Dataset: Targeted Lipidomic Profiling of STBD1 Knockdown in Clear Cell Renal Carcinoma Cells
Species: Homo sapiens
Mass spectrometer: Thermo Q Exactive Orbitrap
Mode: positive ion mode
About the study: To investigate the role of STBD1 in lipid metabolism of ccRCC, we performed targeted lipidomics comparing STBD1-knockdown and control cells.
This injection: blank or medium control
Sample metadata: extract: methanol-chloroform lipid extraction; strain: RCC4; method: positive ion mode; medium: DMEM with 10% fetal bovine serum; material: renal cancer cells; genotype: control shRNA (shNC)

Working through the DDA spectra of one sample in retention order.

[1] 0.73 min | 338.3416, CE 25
strong (>30%): 338.3416 [C22H44NO+ (precursor)]
medium (5-30%): 80.9487 81.0708 [C6H9+] 83.0864 [C6H11+] 85.1019 [C6H13+] 88.1125 [C5H14N+] 95.0861 [C7H11+] 97.1018 [C7H13+] 109.1016 [C8H13+] 111.0811 [C7H11O+] 111.1175 [C8H15+] 121.1016 [C9H13+] 123.1172 [C9H15+] 128.1073 [C7H14NO+] 135.1166 [C10H15+] 193.2028 303.3046 321.3151
Call: Lipid FA 22:1 amide (C22H43NO, [M+H]+); chains and positions are not fixed. (p = 0.93)

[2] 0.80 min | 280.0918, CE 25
strong (>30%): 104.1076 [C5H14NO+ choline] 221.0188 [C5H11NaO6P+ (C3H9N lost)] 280.0924 [C8H20NNaO6P+ (precursor)]
medium (5-30%): 86.0972 [C5H12N+]
Call: Glycero-3-phosphocholine, C[N+](C)(C)CCOP(=O)([O-])OCC(O)CO; C8H20NO6P, [M+Na]+. No standard was run. Class: Glycerophospholipids. (p = 0.98).
Candidates for C8H20NO6P [M+Na]+, with the chance of each: Glycero-3-phosphocholine, C[N+](C)(C)CCOP(=O)([O-])OCC(O)CO (98%); not listed (2%)

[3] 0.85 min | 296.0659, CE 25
strong (>30%): 104.1075 [C5H14NO+ choline] 236.9926 296.0663 [C8H20KNO6P+ (precursor)]
medium (5-30%): 86.0971 [C5H12N+]
weak (<5%): 160.0347 193.1313 236.1381
Call: Glycero-3-phosphocholine, C[N+](C)(C)CCOP(=O)([O-])OCC(O)CO; C8H20NO6P, [M+K]+. No standard was run. Class: Glycerophospholipids. (p = 0.95).
Candidates for C8H20NO6P [M+K]+, with the chance of each: Glycero-3-phosphocholine, C[N+](C)(C)CCOP(=O)([O-])OCC(O)CO (95%); not listed (5%)

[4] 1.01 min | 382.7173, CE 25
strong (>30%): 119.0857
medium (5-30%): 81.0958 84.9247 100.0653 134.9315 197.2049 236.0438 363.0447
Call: Not annotated.

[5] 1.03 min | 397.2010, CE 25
strong (>30%): 119.0859 [C9H11+]
weak (<5%): 111.0446 133.0650 397.2014 [C24H29O5+ (precursor)]
Call: The ion is C24H29O5+. (p = 0.96)

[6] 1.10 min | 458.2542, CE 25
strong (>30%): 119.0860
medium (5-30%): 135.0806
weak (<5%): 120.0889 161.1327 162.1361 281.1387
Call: No annotation.

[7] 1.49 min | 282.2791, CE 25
strong (>30%): 282.2794 [C18H36NO+ (precursor)]
medium (5-30%): 100.0763 [C5H10NO+]
weak (<5%): 86.0609 [C4H8NO+] 135.1166 [C10H15+] 214.0058 265.2524
Call: The ion is C18H36NO+. Possibly formed in the source. (p = 0.99)

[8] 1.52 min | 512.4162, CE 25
strong (>30%): 85.1016 [C6H13+] 89.0603 [C4H9O2+] 133.0860 [C6H13O3+] 177.1122 [C8H17O4+]
medium (5-30%): 80.0261 [C5H4O+•] 118.1484 165.0065 270.9119 327.2000 340.1511 343.3204 398.8170 435.2302 495.3884 499.8220 502.4515
Call: C26H58NO8+; most likely C26H54O8 as [M+NH4]+. No structure assigned. Class: Organooxygen compounds. (p = 0.90).
Candidates for C26H54O8 [M+NH4]+, with the chance of each: Dodecylheptaglycol, CCCCCCCCCCCCOCCOCCOCCOCCOCCOCCOCCO (30%); CCCCCCCCCCC(C)OCCOCCOCCOCCOCCOCCOCCO (in silico) (5%); not listed (65%)

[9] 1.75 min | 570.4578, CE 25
strong (>30%): 89.0604 [C4H9O2+] 133.0862 [C6H13O3+] 177.1124 [C8H17O4+]
medium (5-30%): 85.1019 [C6H13+] 99.1172 [C7H15+] 113.1330 [C8H17+] 117.0912 [C6H13O2+] 221.1378 271.2632 315.2897 371.2274 553.4297
weak (<5%): 87.0448 [C4H7O2+] 111.1173 [C8H15+] 125.1326 127.1490 283.1762 327.1995
Call: C29H64NO9+; most likely C29H60O9 as [M+NH4]+. No structure assigned. Class: Organooxygen compounds. (p = 0.93).
Candidates for C29H60O9 [M+NH4]+, with the chance of each: CCCCCCCCCCCC(C)OCCOCCOCCOCCOCCOCCOCCOCCO (26%); CCCCCCCCCCCCCOCCOCCOCCOCCOCCOCCOCCOCCO (14%); CCCCCCCCCCC(CC)OCCOCCOCCOCCOCCOCCOCCOCCO (in silico) (4%); CCCCCCC(CCCCCC)OCCOCCOCCOCCOCCOCCOCCOCCO (in silico) (3%); not listed (53%)

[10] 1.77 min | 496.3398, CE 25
strong (>30%): 104.1075 [C5H14NO+] 184.0735 [C5H15NO4P+]
medium (5-30%): 86.0971 [C5H12N+] 478.3294 496.3402 [C24H51NO7P+ (precursor)]
weak (<5%): 313.2732
Call: lysophosphatidylcholine; LPC 16:0; C24H50NO7P; [M+H]+. Branching and the place of the chain on the backbone are not determined.

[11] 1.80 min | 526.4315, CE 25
strong (>30%): 89.0604 133.0861 177.1122
medium (5-30%): 85.1020 [C6H13+] 99.1173 [C7H15+] 111.1173 [C8H15+] 117.0915 [C6H13O2+] 239.1483 283.1757 [C12H27O7+] 327.2008 509.4027
weak (<5%): 83.0863 97.1019 [C7H13+] 113.1328 [C8H17+] 173.1017 184.0733 221.1385 271.2631
Call: C27H60NO8+; most likely C27H56O8 as [M+NH4]+. No structure assigned. Class: Organooxygen compounds. (p = 0.96).
Candidates for C27H56O8 [M+NH4]+, with the chance of each: CCCCCCCCCCCCCOCCOCCOCCOCCOCCOCCOCCO (19%); CCCCCCCCCCCC(C)OCCOCCOCCOCCOCCOCCOCCO (in silico) (10%); not listed (71%)

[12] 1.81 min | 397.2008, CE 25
strong (>30%): 119.0859 [C9H11+]
medium (5-30%): 133.0649 [C9H9O+] 135.0808 [C9H11O+]
weak (<5%): 83.0497 111.0444 199.1115 207.1015
Call: The ion is C24H29O5+. (p = 0.96).
Candidates for C24H30O6 [M+H-H2O]+, with the chance of each: Dimethyldibenzylidene sorbitol, Cc1ccc(C2OC3COC(c4ccc(C)c(C)c4)OC3C(C(O)CO)O2)cc1C (21%); Cc1ccc(C)c(C2OC3COC(c4cc(C)ccc4C)OC3C(C(O)CO)O2)c1 (7%); not listed (72%)

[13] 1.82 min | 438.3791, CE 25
strong (>30%): 89.0606 133.0861 239.1487 421.3527
medium (5-30%): 85.1017 [C6H13+] 92.0343 147.0500 177.1125
Call: C23H52NO6+; most likely C23H48O6 as [M+NH4]+. No structure assigned. Class: Organooxygen compounds. (p = 0.97).
Candidates for C23H48O6 [M+NH4]+, with the chance of each: 2-[2-[2-[2-(2-tridecoxyethoxy)ethoxy]ethoxy]ethoxy]ethanol, CCCCCCCCCCCCCOCCOCCOCCOCCOCCO (30%); not listed (70%)

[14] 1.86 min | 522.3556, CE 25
strong (>30%): 104.1075 [C5H14NO+] 184.0735 [C5H15NO4P+]
medium (5-30%): 86.0971 [C5H12N+] 504.3451 522.3558 [C26H53NO7P+ (precursor)]
Call: LPC 18:1, C26H52NO7P, [M+H]+; lysophosphatidylcholine by its class-specific fragments. Double-bond position and branching are not determined.

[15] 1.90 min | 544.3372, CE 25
strong (>30%): 104.1075 [C5H14NO+] 485.2644
medium (5-30%): 86.0973 [C5H12N+] 146.9820 [C2H5NaO4P+] 339.2894 [C19H40NaO3+] 544.3373 [C26H52NNaO7P+ (precursor)]
weak (<5%): 497.4135
Call: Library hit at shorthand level: LPC 18:1 | C26H52NO7P | [M+Na]+. Double-bond position and branching are not determined. (lysophosphatidylcholine)

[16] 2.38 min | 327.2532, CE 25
strong (>30%): 81.0707 [C6H9+] 89.0602 95.0859 [C7H11+] 97.1018 [C7H13+] 109.1014 [C8H13+] 127.1122 [C8H15O+] 133.0857 310.3483 327.2528 [C19H35O4+ (precursor)]
medium (5-30%): 80.9483 99.0372 139.1266 181.8791 242.1950
Call: The ion is C19H35O4+. (p = 1.00)

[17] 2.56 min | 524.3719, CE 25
strong (>30%): 104.1075 [C5H14NO+] 184.0735 [C5H15NO4P+] 524.3716 [C26H55NO7P+ (precursor)]
medium (5-30%): 86.0971 [C5H12N+] 506.3612 [C26H53NO6P+ (H2O lost)]
weak (<5%): 258.1108 341.3055
Call: Lipid: LPC 18:0 (C26H54NO7P, [M+H]+). Branching and the place of the chain on the backbone are not determined.

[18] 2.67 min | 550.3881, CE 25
strong (>30%): 104.1076 [C5H14NO+] 184.0735 [C5H15NO4P+]
medium (5-30%): 80.0429 124.0199 508.5941 519.4131 532.3742 542.8954 550.3864 [C28H57NO7P+ (precursor)]
Call: lysophosphatidylcholine; LPC 20:1; C28H56NO7P; [M+H]+.

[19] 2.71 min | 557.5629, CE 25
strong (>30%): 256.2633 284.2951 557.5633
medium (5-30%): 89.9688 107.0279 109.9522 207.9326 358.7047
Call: No annotation.

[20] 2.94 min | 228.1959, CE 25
strong (>30%): 81.0707 [C6H9+] 83.0863 [C6H11+] 95.0862 [C7H11+] 97.1018 [C7H13+] 109.1017 [C8H13+] 175.1484 [C13H19+ (2 H2O + NH3 lost)] 193.1591 [C13H21O+ (H2O + NH3 lost)]
medium (5-30%): 97.0654 [C6H9O+] 111.0809 [C7H11O+] 119.0859 [C9H11+] 133.1015 [C10H13+ (C3H13NO2 lost)] 137.0964 147.1170 [C11H15+ (C2H11NO2 lost)] 151.1484 [C11H19+ (C2H7NO2 lost)] 210.1855 [C13H24NO+ (H2O lost)] 211.1693 211.1890 228.1962 [C13H26NO2+ (precursor)]
Call: The ion is C13H26NO2+. Class: Fatty Acyls. (p = 1.00)

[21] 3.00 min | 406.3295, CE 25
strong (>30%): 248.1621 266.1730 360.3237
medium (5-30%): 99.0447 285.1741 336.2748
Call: Not annotated.

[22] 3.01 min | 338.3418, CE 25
strong (>30%): 338.3423 [C22H44NO+ (precursor)]
medium (5-30%): 83.0863 [C6H11+] 88.1129 [C5H14N+] 97.1020 [C7H13+] 109.1016 [C8H13+] 111.1169 [C8H15+] 303.3051 [C22H39+ (H2O + NH3 lost)] 321.3161 [C22H41O+ (NH3 lost)]
weak (<5%): 111.0809 [C7H11O+] 113.1040 114.0918 [C6H12NO+] 125.0966 [C8H13O+] 127.0732 135.1169 [C10H15+] 177.8348 180.2223
Call: The ion is C22H44NO+. Class: Fatty Acyls. (p = 1.00)

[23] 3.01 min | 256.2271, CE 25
strong (>30%): 83.0865 [C6H11+] 95.0862 [C7H11+] 97.1018 [C7H13+] 109.1013 [C8H13+] 111.1176 [C8H15+] 121.1017 [C9H13+] 123.1170 [C9H15+] 147.1170 203.1798 [C15H23+ (2 H2O + NH3 lost)] 221.1910 [C15H25O+ (H2O + NH3 lost)] 256.2279 [C15H30NO2+ (precursor)]
medium (5-30%): 94.8748 169.1788 177.1201
Call: The ion is C15H30NO2+. (p = 1.00)

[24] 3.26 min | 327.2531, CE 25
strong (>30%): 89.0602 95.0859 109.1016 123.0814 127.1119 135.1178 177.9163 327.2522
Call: Unknown.

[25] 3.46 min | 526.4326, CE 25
strong (>30%): 89.0603 133.0861 177.1112 327.2030 [C14H31O8+]
medium (5-30%): 144.9485 297.9034
Call: C27H60NO8+; most likely C27H56O8 as [M+NH4]+. No structure assigned. Class: Organooxygen compounds. (p = 0.96).
Candidates for C27H56O8 [M+NH4]+, with the chance of each: CCCCCCCCCCCCCOCCOCCOCCOCCOCCOCCOCCO (19%); CCCCCCCCCCCC(C)OCCOCCOCCOCCOCCOCCOCCO (in silico) (10%); not listed (71%)

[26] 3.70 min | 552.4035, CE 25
strong (>30%): 104.1077 [C5H14NO+] 184.0738 [C5H15NO4P+]
medium (5-30%): 81.0236 90.0028 205.0186 211.2007 415.6711 421.3872 504.2380 535.9164 552.4010 [C28H59NO7P+ (precursor)]
Call: Level 3: LPC 20:0 | C28H58NO7P | [M+H]+. Branching and the place of the chain on the backbone are not determined.

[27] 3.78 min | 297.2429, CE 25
strong (>30%): 279.2325 [C18H31O2+ (H2O lost)]
medium (5-30%): 80.9484 81.0709 [C6H9+] 93.0703 [C7H9+] 95.0862 [C7H11+] 109.1020 [C8H13+] 121.1014 [C9H13+] 123.1168 [C9H15+] 135.1167 [C10H15+] 141.1283 [C9H17O+] 147.1166 [C11H15+] 159.8265 163.1491 [C12H19+] 169.1596 [C11H21O+] 186.9107 251.2387 [C17H31O+ (CH2O2 lost)] 261.2229 [C18H29O+ (2 H2O lost)] 297.2418 [C18H33O3+ (precursor)]
Call: The ion is C18H33O3+. (p = 1.00)

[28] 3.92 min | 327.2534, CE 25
strong (>30%): 81.0704 [C6H9+] 89.0602 95.0862 [C7H11+] 127.1122 [C8H15O+] 133.0864 327.2527 [C19H35O4+ (precursor)]
medium (5-30%): 164.9312 175.1469 271.2279 [C16H31O3+ (C3H4O lost)]
Call: The ion is C19H35O4+. (p = 1.00)

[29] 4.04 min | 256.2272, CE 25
strong (>30%): 81.0706 [C6H9+] 83.0862 [C6H11+] 95.0861 [C7H11+] 97.1018 [C7H13+] 109.1017 [C8H13+] 121.1020 [C9H13+] 203.1789 221.1901 [C15H25O+ (H2O + NH3 lost)] 232.9284 256.2277 [C15H30NO2+ (precursor)]
Call: The ion is C15H30NO2+. (p = 0.99)
